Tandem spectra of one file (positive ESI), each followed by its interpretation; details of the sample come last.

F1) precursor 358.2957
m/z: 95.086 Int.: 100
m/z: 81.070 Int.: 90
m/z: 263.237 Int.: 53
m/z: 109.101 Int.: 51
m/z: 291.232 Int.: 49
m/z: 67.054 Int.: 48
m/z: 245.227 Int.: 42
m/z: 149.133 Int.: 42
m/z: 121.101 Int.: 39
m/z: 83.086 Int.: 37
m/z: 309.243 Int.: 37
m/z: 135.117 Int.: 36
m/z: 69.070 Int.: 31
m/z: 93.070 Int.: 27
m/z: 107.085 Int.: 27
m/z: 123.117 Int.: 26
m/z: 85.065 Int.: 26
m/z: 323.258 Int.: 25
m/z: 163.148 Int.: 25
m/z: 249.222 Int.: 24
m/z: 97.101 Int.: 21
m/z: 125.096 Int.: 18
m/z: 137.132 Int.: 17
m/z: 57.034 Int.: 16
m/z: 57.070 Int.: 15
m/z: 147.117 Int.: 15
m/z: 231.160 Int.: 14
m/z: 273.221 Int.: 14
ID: Ion formula C20H40NO4+; adduct and structure open. tR 363 s.
Fragment ions: m/z 323.258 C20H35O3+ (loss of H2O + NH3) | m/z 309.243 C19H33O3+ (loss of CH7NO) | m/z 291.232 C19H31O2+ (loss of CH9NO2) | m/z 273.221 C19H29O+ (loss of CH11NO3) | m/z 263.237 C18H31O+ (loss of C2H9NO3) | m/z 249.222 C17H29O+ | m/z 245.227 C18H29+ | m/z 231.160 C12H23O4+ | m/z 163.148 C12H19+ | m/z 149.133 C11H17+ | m/z 147.117 C11H15+ | m/z 137.132 C10H17+ | m/z 135.117 C10H15+ | m/z 125.096 C8H13O+ | m/z 123.117 C9H15+ | m/z 109.101 C8H13+ | m/z 107.085 C8H11+ | m/z 97.101 C7H13+ | m/z 95.086 C7H11+ | m/z 93.070 C7H9+ | m/z 85.065 C5H9O+ | m/z 83.086 C6H11+ | m/z 81.070 C6H9+ | m/z 69.070 C5H9+ | m/z 67.054 C5H7+ | m/z 57.070 C4H9+ | m/z 57.034 C3H5O+

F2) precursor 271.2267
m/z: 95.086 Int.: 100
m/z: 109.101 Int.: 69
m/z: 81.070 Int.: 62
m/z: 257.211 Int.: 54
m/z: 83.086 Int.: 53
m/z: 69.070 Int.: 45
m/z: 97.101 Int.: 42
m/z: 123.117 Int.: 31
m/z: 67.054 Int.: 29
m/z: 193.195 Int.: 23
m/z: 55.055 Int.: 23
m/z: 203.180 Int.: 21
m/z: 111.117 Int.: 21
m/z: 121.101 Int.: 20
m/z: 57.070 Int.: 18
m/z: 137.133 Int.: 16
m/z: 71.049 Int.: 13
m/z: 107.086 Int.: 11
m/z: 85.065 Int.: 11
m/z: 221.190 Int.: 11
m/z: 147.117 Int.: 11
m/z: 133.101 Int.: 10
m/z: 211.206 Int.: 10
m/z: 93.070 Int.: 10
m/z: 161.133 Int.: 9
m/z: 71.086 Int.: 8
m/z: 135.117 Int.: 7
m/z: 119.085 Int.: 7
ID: Ion formula C16H31O3+; adduct and structure open. Likely class: Fatty Acyls. tR 379 s.
Fragment ions: m/z 257.211 C15H29O3+ (loss of CH2) | m/z 221.190 C15H25O+ (loss of CH6O2) | m/z 211.206 C14H27O+ (loss of C2H4O2) | m/z 203.180 C15H23+ (loss of CH8O3) | m/z 193.195 C14H25+ (loss of C2H6O3) | m/z 147.117 C11H15+ | m/z 137.133 C10H17+ | m/z 135.117 C10H15+ | m/z 133.101 C10H13+ | m/z 123.117 C9H15+ | m/z 119.085 C9H11+ | m/z 111.117 C8H15+ | m/z 109.101 C8H13+ | m/z 107.086 C8H11+ | m/z 97.101 C7H13+ | m/z 95.086 C7H11+ | m/z 93.070 C7H9+ | m/z 85.065 C5H9O+ | m/z 83.086 C6H11+ | m/z 81.070 C6H9+ | m/z 71.086 C5H11+ | m/z 71.049 C4H7O+ | m/z 69.070 C5H9+ | m/z 67.054 C5H7+ | m/z 57.070 C4H9+ | m/z 55.055 C4H7+

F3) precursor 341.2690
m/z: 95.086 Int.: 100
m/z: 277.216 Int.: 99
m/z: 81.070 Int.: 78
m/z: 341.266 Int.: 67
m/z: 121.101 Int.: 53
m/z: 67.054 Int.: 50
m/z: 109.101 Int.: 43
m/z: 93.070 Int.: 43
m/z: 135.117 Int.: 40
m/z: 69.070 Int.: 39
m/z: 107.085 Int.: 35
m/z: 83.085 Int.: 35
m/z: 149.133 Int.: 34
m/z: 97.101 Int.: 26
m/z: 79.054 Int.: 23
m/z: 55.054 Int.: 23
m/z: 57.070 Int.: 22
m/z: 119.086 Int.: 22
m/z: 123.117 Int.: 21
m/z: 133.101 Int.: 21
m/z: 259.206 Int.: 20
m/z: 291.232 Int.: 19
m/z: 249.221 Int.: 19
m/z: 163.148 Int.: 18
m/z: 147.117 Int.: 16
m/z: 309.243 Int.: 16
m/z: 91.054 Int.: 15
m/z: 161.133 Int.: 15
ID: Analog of MG 18:3; mass difference -12.0000, -C. 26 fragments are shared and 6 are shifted. Likely C20H36O4, observed as [M+H]+. The scaffold is a hypothesis. tR 362 s.
Fragment ions: m/z 341.266 precursor | m/z 249.221 C17H29O+ (loss of C3H8O3) | m/z 163.148 C12H19+ | m/z 161.133 C12H17+ | m/z 149.133 C11H17+ | m/z 147.117 C11H15+ | m/z 135.117 C10H15+ | m/z 133.101 C10H13+ | m/z 123.117 C9H15+ | m/z 119.086 C9H11+ | m/z 109.101 C8H13+ | m/z 107.085 C8H11+ | m/z 97.101 C7H13+ | m/z 95.086 C7H11+ | m/z 93.070 C7H9+ | m/z 91.054 C7H7+ | m/z 83.085 C6H11+ | m/z 81.070 C6H9+ | m/z 79.054 C6H7+ | m/z 69.070 C5H9+ | m/z 67.054 C5H7+ | m/z 57.070 C4H9+ | m/z 55.054 C4H7+

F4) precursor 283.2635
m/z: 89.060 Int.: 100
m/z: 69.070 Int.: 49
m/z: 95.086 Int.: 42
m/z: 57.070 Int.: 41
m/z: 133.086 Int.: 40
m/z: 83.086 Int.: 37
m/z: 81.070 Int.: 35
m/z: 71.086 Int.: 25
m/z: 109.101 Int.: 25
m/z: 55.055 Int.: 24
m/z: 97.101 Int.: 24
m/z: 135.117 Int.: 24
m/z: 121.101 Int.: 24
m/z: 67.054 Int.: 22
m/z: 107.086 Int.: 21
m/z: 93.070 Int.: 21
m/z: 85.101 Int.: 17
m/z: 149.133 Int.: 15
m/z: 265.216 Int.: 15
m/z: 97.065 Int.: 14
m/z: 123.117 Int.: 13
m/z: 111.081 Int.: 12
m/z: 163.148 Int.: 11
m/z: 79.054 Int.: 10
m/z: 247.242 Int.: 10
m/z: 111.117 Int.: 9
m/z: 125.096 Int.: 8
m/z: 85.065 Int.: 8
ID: C18H35O2+; most likely C18H34O2 as [M+H]+. No structure assigned. tR 383 s.
Fragment ions: m/z 247.242 C18H31+ (loss of 2 H2O) | m/z 149.133 C11H17+ | m/z 135.117 C10H15+ | m/z 125.096 C8H13O+ | m/z 123.117 C9H15+ | m/z 111.117 C8H15+ | m/z 111.081 C7H11O+ | m/z 109.101 C8H13+ | m/z 107.086 C8H11+ | m/z 97.101 C7H13+ | m/z 97.065 C6H9O+ | m/z 95.086 C7H11+ | m/z 93.070 C7H9+ | m/z 85.101 C6H13+ | m/z 85.065 C5H9O+ | m/z 83.086 C6H11+ | m/z 81.070 C6H9+ | m/z 79.054 C6H7+ | m/z 71.086 C5H11+ | m/z 69.070 C5H9+ | m/z 67.054 C5H7+ | m/z 57.070 C4H9+ | m/z 55.055 C4H7+

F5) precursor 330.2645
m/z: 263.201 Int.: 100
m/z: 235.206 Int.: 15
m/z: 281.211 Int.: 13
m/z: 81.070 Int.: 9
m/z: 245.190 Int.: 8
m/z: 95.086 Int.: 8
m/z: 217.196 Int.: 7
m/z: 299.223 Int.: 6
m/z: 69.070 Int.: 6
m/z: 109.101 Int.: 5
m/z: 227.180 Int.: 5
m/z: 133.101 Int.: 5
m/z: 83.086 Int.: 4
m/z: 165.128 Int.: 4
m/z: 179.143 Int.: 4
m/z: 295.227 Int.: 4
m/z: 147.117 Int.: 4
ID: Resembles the [M+NH4]+ spectrum of Nephrosteranic acid (CCCCCCCCCCCC1OC(=O)C(C)C1C(=O)O, m/z 316.2482); the precursor differs by +CH2. 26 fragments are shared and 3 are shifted. That gives C18H32O4 ([M+NH4]+). Treat the relationship as a lead only. tR 363 s.
Fragment ions: m/z 299.223 C17H31O4+ (loss of CH5N) | m/z 295.227 C18H31O3+ (loss of H2O + NH3) | m/z 281.211 C17H29O3+ (loss of CH7NO) | m/z 263.201 C17H27O2+ (loss of CH9NO2) | m/z 245.190 C17H25O+ (loss of CH11NO3) | m/z 235.206 C16H27O+ (loss of C2H9NO3) | m/z 217.196 C16H25+ | m/z 147.117 C11H15+ | m/z 133.101 C10H13+ | m/z 109.101 C8H13+ | m/z 95.086 C7H11+ | m/z 83.086 C6H11+ | m/z 81.070 C6H9+ | m/z 69.070 C5H9+

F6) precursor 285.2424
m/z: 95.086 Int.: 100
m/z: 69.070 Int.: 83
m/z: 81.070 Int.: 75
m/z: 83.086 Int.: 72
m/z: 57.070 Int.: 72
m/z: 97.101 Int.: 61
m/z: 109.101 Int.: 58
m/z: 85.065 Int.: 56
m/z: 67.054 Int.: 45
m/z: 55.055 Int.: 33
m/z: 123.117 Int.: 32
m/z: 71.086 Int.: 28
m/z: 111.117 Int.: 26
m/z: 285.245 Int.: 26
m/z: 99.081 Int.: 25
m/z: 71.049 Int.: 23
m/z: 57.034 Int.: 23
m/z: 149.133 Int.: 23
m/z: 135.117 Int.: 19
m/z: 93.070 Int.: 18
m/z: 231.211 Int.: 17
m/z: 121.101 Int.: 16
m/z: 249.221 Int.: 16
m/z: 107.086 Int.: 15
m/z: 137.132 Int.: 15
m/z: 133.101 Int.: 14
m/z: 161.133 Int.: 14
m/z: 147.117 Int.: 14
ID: Ion formula C17H33O3+; adduct and structure open. tR 363 s.
Fragment ions: m/z 285.245 precursor | m/z 249.221 C17H29O+ (loss of 2 H2O) | m/z 231.211 C17H27+ (loss of 3 H2O) | m/z 149.133 C11H17+ | m/z 147.117 C11H15+ | m/z 137.132 C10H17+ | m/z 135.117 C10H15+ | m/z 133.101 C10H13+ | m/z 123.117 C9H15+ | m/z 111.117 C8H15+ | m/z 109.101 C8H13+ | m/z 107.086 C8H11+ | m/z 99.081 C6H11O+ | m/z 97.101 C7H13+ | m/z 95.086 C7H11+ | m/z 93.070 C7H9+ | m/z 85.065 C5H9O+ | m/z 83.086 C6H11+ | m/z 81.070 C6H9+ | m/z 71.086 C5H11+ | m/z 71.049 C4H7O+ | m/z 69.070 C5H9+ | m/z 67.054 C5H7+ | m/z 57.070 C4H9+ | m/z 57.034 C3H5O+ | m/z 55.055 C4H7+

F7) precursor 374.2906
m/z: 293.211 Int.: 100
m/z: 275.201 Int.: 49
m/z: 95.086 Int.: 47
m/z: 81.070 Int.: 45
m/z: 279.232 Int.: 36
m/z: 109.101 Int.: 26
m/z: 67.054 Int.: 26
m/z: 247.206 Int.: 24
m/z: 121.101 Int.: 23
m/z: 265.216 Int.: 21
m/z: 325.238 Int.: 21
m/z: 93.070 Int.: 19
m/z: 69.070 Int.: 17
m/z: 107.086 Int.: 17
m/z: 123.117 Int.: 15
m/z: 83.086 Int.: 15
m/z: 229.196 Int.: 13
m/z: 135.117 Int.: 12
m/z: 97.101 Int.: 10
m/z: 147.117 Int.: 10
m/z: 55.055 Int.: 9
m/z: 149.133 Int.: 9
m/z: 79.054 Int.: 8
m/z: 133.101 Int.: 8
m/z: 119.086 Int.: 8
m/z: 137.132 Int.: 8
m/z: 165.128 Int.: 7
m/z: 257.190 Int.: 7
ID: C20H40NO5+; most likely C20H36O5 as [M+NH4]+. No structure assigned. tR 377 s.
Fragment ions: m/z 325.238 C19H33O4+ (loss of CH7NO) | m/z 293.211 C18H29O3+ (loss of C2H11NO2) | m/z 279.232 C18H31O2+ (loss of C2H9NO3) | m/z 275.201 C18H27O2+ (loss of C2H13NO3) | m/z 265.216 C17H29O2+ | m/z 257.190 C18H25O+ | m/z 247.206 C17H27O+ | m/z 229.196 C17H25+ | m/z 165.128 C11H17O+ | m/z 149.133 C11H17+ | m/z 147.117 C11H15+ | m/z 137.132 C10H17+ | m/z 135.117 C10H15+ | m/z 133.101 C10H13+ | m/z 123.117 C9H15+ | m/z 119.086 C9H11+ | m/z 109.101 C8H13+ | m/z 107.086 C8H11+ | m/z 97.101 C7H13+ | m/z 95.086 C7H11+ | m/z 93.070 C7H9+ | m/z 83.086 C6H11+ | m/z 81.070 C6H9+ | m/z 79.054 C6H7+ | m/z 69.070 C5H9+ | m/z 67.054 C5H7+ | m/z 55.055 C4H7+

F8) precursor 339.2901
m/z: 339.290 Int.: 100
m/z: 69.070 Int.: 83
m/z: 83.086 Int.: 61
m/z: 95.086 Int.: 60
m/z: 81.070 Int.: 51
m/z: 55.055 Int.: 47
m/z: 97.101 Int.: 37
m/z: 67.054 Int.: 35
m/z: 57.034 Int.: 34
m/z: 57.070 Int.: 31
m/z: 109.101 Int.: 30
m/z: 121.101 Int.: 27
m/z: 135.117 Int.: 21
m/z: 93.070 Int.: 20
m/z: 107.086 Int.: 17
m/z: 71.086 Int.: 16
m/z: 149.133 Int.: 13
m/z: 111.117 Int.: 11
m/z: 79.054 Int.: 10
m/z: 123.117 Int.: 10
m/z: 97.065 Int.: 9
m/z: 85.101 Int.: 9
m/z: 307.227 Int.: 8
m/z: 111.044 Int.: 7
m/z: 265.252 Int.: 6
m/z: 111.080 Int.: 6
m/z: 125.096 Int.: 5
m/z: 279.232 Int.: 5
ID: Ion formula C21H39O3+; adduct and structure open. Likely class: Glycerolipids. tR 365 s.
Fragment ions: m/z 339.290 precursor | m/z 279.232 C18H31O2+ (loss of C3H8O) | m/z 265.252 C18H33O+ (loss of C3H6O2) | m/z 149.133 C11H17+ | m/z 135.117 C10H15+ | m/z 125.096 C8H13O+ | m/z 123.117 C9H15+ | m/z 111.117 C8H15+ | m/z 111.080 C7H11O+ | m/z 111.044 C6H7O2+ | m/z 109.101 C8H13+ | m/z 107.086 C8H11+ | m/z 97.101 C7H13+ | m/z 97.065 C6H9O+ | m/z 95.086 C7H11+ | m/z 93.070 C7H9+ | m/z 85.101 C6H13+ | m/z 83.086 C6H11+ | m/z 81.070 C6H9+ | m/z 79.054 C6H7+ | m/z 71.086 C5H11+ | m/z 69.070 C5H9+ | m/z 67.054 C5H7+ | m/z 57.070 C4H9+ | m/z 57.034 C3H5O+ | m/z 55.055 C4H7+

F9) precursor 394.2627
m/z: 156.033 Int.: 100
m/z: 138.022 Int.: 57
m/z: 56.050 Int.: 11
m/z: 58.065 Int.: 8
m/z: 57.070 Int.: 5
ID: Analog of Tau-C16:0 (CCCCCCCCCCCCCCCC(=O)NCCS(=O)(=O)O); mass difference +30.0106, +CH2O. (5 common, 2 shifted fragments) Formula C19H39NO5S, [M+H]+. The link is tentative. tR 376 s.
Fragment ions: m/z 156.033 C3H10NO4S+ | m/z 138.022 C3H8NO3S+

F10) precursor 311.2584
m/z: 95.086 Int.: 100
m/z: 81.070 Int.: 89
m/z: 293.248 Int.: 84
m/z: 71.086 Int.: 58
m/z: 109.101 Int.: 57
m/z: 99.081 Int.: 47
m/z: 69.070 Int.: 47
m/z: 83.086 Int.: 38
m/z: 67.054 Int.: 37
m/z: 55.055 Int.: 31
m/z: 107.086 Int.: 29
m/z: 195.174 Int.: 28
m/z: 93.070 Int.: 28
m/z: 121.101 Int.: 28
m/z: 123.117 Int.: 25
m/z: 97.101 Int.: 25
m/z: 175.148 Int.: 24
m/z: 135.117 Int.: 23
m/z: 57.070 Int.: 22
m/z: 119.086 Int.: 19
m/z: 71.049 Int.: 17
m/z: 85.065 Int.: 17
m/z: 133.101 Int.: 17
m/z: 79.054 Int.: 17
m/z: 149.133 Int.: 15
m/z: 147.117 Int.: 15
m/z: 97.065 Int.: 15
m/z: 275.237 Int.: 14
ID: Ion formula C19H35O3+; adduct and structure open. tR 379 s.
Fragment ions: m/z 293.248 C19H33O2+ (loss of H2O) | m/z 275.237 C19H31O+ (loss of 2 H2O) | m/z 195.174 C13H23O+ | m/z 149.133 C11H17+ | m/z 147.117 C11H15+ | m/z 135.117 C10H15+ | m/z 133.101 C10H13+ | m/z 123.117 C9H15+ | m/z 119.086 C9H11+ | m/z 109.101 C8H13+ | m/z 107.086 C8H11+ | m/z 99.081 C6H11O+ | m/z 97.101 C7H13+ | m/z 97.065 C6H9O+ | m/z 95.086 C7H11+ | m/z 93.070 C7H9+ | m/z 85.065 C5H9O+ | m/z 83.086 C6H11+ | m/z 81.070 C6H9+ | m/z 79.054 C6H7+ | m/z 71.086 C5H11+ | m/z 71.049 C4H7O+ | m/z 69.070 C5H9+ | m/z 67.054 C5H7+ | m/z 57.070 C4H9+ | m/z 55.055 C4H7+

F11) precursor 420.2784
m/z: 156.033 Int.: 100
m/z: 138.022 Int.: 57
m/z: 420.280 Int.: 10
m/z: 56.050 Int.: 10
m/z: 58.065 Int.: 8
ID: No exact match. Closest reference: FA 18:1 amide of taurine ([M+H]+ 390.2673), shifted by +30.0106 (+CH2O). 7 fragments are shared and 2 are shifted. So [M+H]+ of C21H41NO5S. Treat the relationship as a lead only. tR 391 s.
Fragment ions: m/z 420.280 precursor | m/z 156.033 C3H10NO4S+ | m/z 138.022 C3H8NO3S+

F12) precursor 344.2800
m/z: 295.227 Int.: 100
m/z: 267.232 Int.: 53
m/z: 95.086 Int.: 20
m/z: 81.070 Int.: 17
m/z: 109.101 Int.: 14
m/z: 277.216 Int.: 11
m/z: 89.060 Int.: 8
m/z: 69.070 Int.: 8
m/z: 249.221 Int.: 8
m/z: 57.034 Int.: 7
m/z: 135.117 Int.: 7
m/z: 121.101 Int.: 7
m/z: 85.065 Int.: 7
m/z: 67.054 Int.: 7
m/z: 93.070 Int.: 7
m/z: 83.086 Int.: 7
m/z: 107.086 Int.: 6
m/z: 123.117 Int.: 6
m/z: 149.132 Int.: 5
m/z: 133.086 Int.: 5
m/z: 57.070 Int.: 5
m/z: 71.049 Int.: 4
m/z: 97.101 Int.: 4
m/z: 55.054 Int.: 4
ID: Ion formula C19H38NO4+; adduct and structure open. Likely class: Fatty Acyls. tR 364 s.
Fragment ions: m/z 295.227 C18H31O3+ (loss of CH7NO) | m/z 277.216 C18H29O2+ (loss of CH9NO2) | m/z 267.232 C17H31O2+ (loss of C2H7NO2) | m/z 249.221 C17H29O+ (loss of C2H9NO3) | m/z 149.132 C11H17+ | m/z 135.117 C10H15+ | m/z 123.117 C9H15+ | m/z 109.101 C8H13+ | m/z 107.086 C8H11+ | m/z 97.101 C7H13+ | m/z 95.086 C7H11+ | m/z 93.070 C7H9+ | m/z 85.065 C5H9O+ | m/z 83.086 C6H11+ | m/z 81.070 C6H9+ | m/z 71.049 C4H7O+ | m/z 69.070 C5H9+ | m/z 67.054 C5H7+ | m/z 57.070 C4H9+ | m/z 57.034 C3H5O+ | m/z 55.054 C4H7+

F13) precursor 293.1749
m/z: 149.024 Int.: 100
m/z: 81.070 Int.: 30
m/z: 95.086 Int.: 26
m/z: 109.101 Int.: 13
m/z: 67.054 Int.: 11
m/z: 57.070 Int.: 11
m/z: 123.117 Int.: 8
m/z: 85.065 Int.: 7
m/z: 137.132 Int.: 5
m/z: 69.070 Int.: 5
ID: C17H25O4+; most likely C17H24O4 as [M+H]+. No structure assigned. Likely class: Benzene and substituted derivatives. tR 389 s.
Fragment ions: m/z 149.024 C8H5O3+ | m/z 137.132 C10H17+ | m/z 123.117 C9H15+ | m/z 109.101 C8H13+ | m/z 95.086 C7H11+ | m/z 85.065 C5H9O+ | m/z 81.070 C6H9+ | m/z 69.070 C5H9+ | m/z 67.054 C5H7+ | m/z 57.070 C4H9+

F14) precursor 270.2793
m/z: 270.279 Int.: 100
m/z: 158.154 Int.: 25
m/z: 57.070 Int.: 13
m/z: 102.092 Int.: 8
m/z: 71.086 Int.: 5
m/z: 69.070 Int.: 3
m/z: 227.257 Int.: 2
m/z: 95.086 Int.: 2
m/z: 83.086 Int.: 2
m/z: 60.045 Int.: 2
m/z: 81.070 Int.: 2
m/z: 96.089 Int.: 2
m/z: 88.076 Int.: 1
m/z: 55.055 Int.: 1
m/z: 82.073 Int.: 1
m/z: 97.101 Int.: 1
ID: C17H36NO+; most likely C17H35NO as [M+H]+. No structure assigned. tR 393 s.
Fragment ions: m/z 270.279 precursor | m/z 158.154 C9H20NO+ | m/z 102.092 C5H12NO+ | m/z 97.101 C7H13+ | m/z 95.086 C7H11+ | m/z 88.076 C4H10NO+ | m/z 83.086 C6H11+ | m/z 81.070 C6H9+ | m/z 71.086 C5H11+ | m/z 69.070 C5H9+ | m/z 60.045 C2H6NO+ | m/z 57.070 C4H9+ | m/z 55.055 C4H7+
Structure candidates for C17H35NO [M+H]+, most likely first: N-(2-ethylhexyl)-3,5,5-trimethylhexanamide, CCCCC(CC)CNC(=O)CC(C)CC(C)(C)C, p=0.14 | CCCCCCCCNC(=O)CC(C)CC(C)(C)C (in silico), p=0.03 | other, p=0.83

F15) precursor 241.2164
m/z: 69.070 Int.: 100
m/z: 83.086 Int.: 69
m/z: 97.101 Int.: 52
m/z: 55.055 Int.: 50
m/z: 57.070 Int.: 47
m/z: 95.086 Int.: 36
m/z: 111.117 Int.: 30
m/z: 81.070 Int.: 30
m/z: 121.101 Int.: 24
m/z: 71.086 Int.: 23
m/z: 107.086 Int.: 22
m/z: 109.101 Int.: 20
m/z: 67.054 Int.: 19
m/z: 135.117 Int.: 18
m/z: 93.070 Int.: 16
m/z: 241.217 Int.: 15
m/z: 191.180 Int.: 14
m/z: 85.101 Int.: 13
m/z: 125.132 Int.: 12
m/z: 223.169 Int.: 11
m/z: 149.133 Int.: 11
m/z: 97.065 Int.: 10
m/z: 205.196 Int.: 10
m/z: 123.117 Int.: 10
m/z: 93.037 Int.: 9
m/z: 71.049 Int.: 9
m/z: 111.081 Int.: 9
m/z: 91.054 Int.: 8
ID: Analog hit: FA 16:1 | [M+H]+ | delta -14.0157 | -CH2. (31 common, 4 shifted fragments) So [M+H]+ of C15H28O2. Most simply one CH2 fewer (demethylated form or lower homolog), position undetermined. tR 385 s.
Fragment ions: m/z 241.217 precursor | m/z 125.132 C9H17+ | m/z 123.117 C9H15+ | m/z 111.117 C8H15+ | m/z 111.081 C7H11O+ | m/z 109.101 C8H13+ | m/z 107.086 C8H11+ | m/z 97.101 C7H13+ | m/z 97.065 C6H9O+ | m/z 95.086 C7H11+ | m/z 93.070 C7H9+ | m/z 91.054 C7H7+ | m/z 85.101 C6H13+ | m/z 83.086 C6H11+ | m/z 81.070 C6H9+ | m/z 71.086 C5H11+ | m/z 71.049 C4H7O+ | m/z 69.070 C5H9+ | m/z 67.054 C5H7+ | m/z 57.070 C4H9+ | m/z 55.055 C4H7+

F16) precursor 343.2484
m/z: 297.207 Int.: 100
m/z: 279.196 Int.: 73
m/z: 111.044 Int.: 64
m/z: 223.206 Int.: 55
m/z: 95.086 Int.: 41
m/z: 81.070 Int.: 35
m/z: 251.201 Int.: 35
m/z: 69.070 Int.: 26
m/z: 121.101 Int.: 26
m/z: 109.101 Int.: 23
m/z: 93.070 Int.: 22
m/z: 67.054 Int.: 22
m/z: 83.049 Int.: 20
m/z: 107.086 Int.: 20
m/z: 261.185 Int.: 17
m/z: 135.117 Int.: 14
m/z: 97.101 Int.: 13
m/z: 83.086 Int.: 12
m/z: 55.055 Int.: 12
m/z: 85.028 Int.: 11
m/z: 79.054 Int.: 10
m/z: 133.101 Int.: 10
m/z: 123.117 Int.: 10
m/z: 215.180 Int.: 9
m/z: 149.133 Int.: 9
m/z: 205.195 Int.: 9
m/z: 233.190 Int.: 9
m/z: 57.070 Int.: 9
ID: C19H35O5+; most likely C19H34O5 as [M+H]+. No structure assigned. Likely class: Fatty Acyls. tR 390 s.
Fragment ions: m/z 297.207 C17H29O4+ (loss of C2H6O) | m/z 279.196 C17H27O3+ (loss of C2H8O2) | m/z 261.185 C17H25O2+ (loss of C2H10O3) | m/z 251.201 C16H27O2+ (loss of C3H8O3) | m/z 233.190 C16H25O+ | m/z 223.206 C15H27O+ | m/z 215.180 C16H23+ | m/z 205.195 C15H25+ | m/z 149.133 C11H17+ | m/z 135.117 C10H15+ | m/z 133.101 C10H13+ | m/z 123.117 C9H15+ | m/z 111.044 C6H7O2+ | m/z 109.101 C8H13+ | m/z 107.086 C8H11+ | m/z 97.101 C7H13+ | m/z 95.086 C7H11+ | m/z 93.070 C7H9+ | m/z 85.028 C4H5O2+ | m/z 83.086 C6H11+ | m/z 83.049 C5H7O+ | m/z 81.070 C6H9+ | m/z 79.054 C6H7+ | m/z 69.070 C5H9+ | m/z 67.054 C5H7+ | m/z 57.070 C4H9+ | m/z 55.055 C4H7+

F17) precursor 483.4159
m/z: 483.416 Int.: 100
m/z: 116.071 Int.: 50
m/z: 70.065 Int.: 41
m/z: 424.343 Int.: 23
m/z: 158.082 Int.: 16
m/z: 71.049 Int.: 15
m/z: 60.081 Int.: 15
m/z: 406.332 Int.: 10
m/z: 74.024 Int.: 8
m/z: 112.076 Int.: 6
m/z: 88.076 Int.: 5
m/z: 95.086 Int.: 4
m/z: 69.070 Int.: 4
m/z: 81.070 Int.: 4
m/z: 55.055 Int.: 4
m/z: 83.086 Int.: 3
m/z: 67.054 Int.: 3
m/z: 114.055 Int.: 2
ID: Level 4: C28H54N2O4 | [M+H]+. tR 382 s.
Fragment ions: m/z 483.416 precursor | m/z 424.343 C25H46NO4+ (loss of C3H9N) | m/z 406.332 C25H44NO3+ (loss of C3H11NO) | m/z 158.082 C7H12NO3+ | m/z 116.071 C5H10NO2+ | m/z 114.055 C5H8NO2+ | m/z 112.076 C6H10NO+ | m/z 95.086 C7H11+ | m/z 88.076 C4H10NO+ | m/z 83.086 C6H11+ | m/z 81.070 C6H9+ | m/z 74.024 C2H4NO2+ | m/z 71.049 C4H7O+ | m/z 70.065 C4H8N+ | m/z 69.070 C5H9+ | m/z 67.054 C5H7+ | m/z 60.081 C3H10N+ | m/z 55.055 C4H7+

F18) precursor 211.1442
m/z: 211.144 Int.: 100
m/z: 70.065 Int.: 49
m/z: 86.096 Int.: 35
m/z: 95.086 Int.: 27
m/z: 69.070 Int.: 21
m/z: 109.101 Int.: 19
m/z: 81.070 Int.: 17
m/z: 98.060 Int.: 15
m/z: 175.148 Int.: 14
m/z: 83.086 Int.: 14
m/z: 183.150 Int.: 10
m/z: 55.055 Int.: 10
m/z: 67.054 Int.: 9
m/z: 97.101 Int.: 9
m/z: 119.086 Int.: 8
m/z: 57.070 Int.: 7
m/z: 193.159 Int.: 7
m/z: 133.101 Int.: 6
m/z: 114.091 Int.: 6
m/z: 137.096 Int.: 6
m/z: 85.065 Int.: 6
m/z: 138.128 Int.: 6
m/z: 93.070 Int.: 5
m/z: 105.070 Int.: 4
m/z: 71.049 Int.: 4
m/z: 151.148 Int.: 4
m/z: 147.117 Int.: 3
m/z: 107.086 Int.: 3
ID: Ion formula C11H19N2O2+; adduct and structure open. Likely class: Carboxylic acids and derivatives. tR 385 s.
Fragment ions: m/z 211.144 precursor | m/z 183.150 C10H19N2O+ (loss of CO) | m/z 138.128 C9H16N+ (loss of C2H3NO2) | m/z 137.096 C9H13O+ (loss of C2H6N2O) | m/z 133.101 C10H13+ (loss of CH6N2O2) | m/z 119.086 C9H11+ (loss of C2H8N2O2) | m/z 114.091 C6H12NO+ (loss of C5H7NO) | m/z 109.101 C8H13+ | m/z 107.086 C8H11+ | m/z 105.070 C8H9+ | m/z 98.060 C5H8NO+ | m/z 97.101 C7H13+ | m/z 95.086 C7H11+ | m/z 93.070 C7H9+ | m/z 86.096 C5H12N+ | m/z 85.065 C5H9O+ | m/z 83.086 C6H11+ | m/z 81.070 C6H9+ | m/z 71.049 C4H7O+ | m/z 70.065 C4H8N+ | m/z 69.070 C5H9+ | m/z 67.054 C5H7+ | m/z 57.070 C4H9+ | m/z 55.055 C4H7+

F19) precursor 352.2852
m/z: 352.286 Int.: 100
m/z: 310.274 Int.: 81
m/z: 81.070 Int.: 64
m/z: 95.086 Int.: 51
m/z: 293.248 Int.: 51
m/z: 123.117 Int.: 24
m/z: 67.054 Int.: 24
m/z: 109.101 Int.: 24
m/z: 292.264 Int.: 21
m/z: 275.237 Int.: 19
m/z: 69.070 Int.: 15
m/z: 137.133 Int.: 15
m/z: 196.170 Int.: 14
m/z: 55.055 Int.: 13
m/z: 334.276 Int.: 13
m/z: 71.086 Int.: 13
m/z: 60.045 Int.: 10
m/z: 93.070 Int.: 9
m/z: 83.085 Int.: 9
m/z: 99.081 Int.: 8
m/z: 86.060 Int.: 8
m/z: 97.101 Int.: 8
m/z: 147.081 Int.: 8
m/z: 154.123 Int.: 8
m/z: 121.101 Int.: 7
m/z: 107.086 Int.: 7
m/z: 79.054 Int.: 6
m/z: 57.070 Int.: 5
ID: Ion formula C21H38NO3+; adduct and structure open. tR 380 s.
Fragment ions: m/z 352.286 precursor | m/z 310.274 C19H36NO2+ (loss of C2H2O) | m/z 293.248 C19H33O2+ (loss of C2H5NO) | m/z 292.264 C19H34NO+ (loss of C2H4O2) | m/z 275.237 C19H31O+ (loss of C2H7NO2) | m/z 196.170 C12H22NO+ | m/z 154.123 C9H16NO+ | m/z 147.081 C10H11O+ | m/z 137.133 C10H17+ | m/z 123.117 C9H15+ | m/z 109.101 C8H13+ | m/z 107.086 C8H11+ | m/z 99.081 C6H11O+ | m/z 97.101 C7H13+ | m/z 95.086 C7H11+ | m/z 93.070 C7H9+ | m/z 86.060 C4H8NO+ | m/z 83.085 C6H11+ | m/z 81.070 C6H9+ | m/z 79.054 C6H7+ | m/z 71.086 C5H11+ | m/z 69.070 C5H9+ | m/z 67.054 C5H7+ | m/z 60.045 C2H6NO+ | m/z 57.070 C4H9+ | m/z 55.055 C4H7+

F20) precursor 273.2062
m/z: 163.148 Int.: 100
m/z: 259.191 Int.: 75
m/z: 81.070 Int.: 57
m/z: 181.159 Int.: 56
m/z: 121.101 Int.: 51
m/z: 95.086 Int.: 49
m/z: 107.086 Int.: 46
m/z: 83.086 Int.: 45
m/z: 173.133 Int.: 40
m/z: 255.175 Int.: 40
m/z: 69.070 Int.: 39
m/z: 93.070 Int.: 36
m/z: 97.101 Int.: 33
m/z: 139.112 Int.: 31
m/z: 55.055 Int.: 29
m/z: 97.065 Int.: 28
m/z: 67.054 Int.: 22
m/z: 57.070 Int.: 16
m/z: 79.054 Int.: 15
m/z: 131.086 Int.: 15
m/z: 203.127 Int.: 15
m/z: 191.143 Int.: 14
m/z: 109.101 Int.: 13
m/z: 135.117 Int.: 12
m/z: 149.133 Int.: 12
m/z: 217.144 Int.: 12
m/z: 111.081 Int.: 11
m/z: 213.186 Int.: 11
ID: Level 3: related to the [M+H]+ ion of Brassylic acid, O=C(O)CCCCCCCCCCCC(=O)O, with +C2H4 (+28.0313 Da). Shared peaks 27, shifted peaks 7. So [M+H]+ of C15H28O4. Suggests C2H4 more (chain two carbons longer, or two methyls). The scaffold is a hypothesis. tR 370 s.
Fragment ions: m/z 191.143 C13H19O+ (loss of C2H10O3) | m/z 181.159 C12H21O+ (loss of C3H8O3) | m/z 173.133 C13H17+ | m/z 163.148 C12H19+ | m/z 149.133 C11H17+ | m/z 139.112 C9H15O+ | m/z 135.117 C10H15+ | m/z 131.086 C10H11+ | m/z 111.081 C7H11O+ | m/z 109.101 C8H13+ | m/z 107.086 C8H11+ | m/z 97.101 C7H13+ | m/z 97.065 C6H9O+ | m/z 95.086 C7H11+ | m/z 93.070 C7H9+ | m/z 83.086 C6H11+ | m/z 81.070 C6H9+ | m/z 79.054 C6H7+ | m/z 69.070 C5H9+ | m/z 67.054 C5H7+ | m/z 57.070 C4H9+ | m/z 55.055 C4H7+

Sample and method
Source given for the study: community of bacterial strains
MS platform: Q Exactive Plus
Study design: Bacterial strains were isolated from the Neptune's Cup sponge Cliona patera, grown in marine broth and extracted with ethyl acetate. Extracts of quorum sensing inhibitory strains were profiled by LC-MS/MS molecular networking to compare their chemistry.
Medium: marine broth
Extract: ethyl acetate
Setting: sponge outer cup
Method: Q Exactive Plus, C18, positive mode
Material: bacterial culture ethyl acetate extract
Project: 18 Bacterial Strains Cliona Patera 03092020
Keywords: bacteria, marine, cliona patera
